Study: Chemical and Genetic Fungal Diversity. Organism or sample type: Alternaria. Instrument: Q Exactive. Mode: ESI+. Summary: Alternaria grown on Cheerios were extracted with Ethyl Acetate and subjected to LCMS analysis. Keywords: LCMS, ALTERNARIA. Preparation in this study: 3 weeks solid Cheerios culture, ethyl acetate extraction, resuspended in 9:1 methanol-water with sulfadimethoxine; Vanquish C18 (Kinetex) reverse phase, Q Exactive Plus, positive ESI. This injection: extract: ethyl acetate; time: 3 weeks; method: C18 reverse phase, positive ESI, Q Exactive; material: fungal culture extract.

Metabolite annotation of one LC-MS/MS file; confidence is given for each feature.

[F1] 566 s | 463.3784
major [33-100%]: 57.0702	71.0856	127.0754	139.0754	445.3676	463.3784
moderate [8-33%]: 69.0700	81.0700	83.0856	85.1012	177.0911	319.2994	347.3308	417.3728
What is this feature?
Fragments: 445.3676 C29H49O3+, 139.0754 C8H11O2+, 127.0754 C7H11O2+, 85.1012 C6H13+, 71.0856 C5H11+, 57.0702 C4H9+. Composition C29H51O4+; not identified further. Estimated probability 0.98.

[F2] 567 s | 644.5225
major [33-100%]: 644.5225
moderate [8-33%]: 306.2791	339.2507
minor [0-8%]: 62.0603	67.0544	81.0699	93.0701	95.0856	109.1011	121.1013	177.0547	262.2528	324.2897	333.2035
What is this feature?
Composition C38H71NNaO5+; not identified further. Likely class: Fatty Acyls. Another ion of the same compound would help confirm this. Estimated probability 0.94.

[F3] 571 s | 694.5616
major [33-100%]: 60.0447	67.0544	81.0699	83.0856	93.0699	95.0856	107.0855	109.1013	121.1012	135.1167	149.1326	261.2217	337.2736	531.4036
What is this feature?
Fragment formulas: 337.2736 C21H37O3+, 95.0856 C7H11+, 81.0699 C6H9+, 67.0544 C5H7+. Best formula C41H75NO7 as [M+H]+; not identified further.
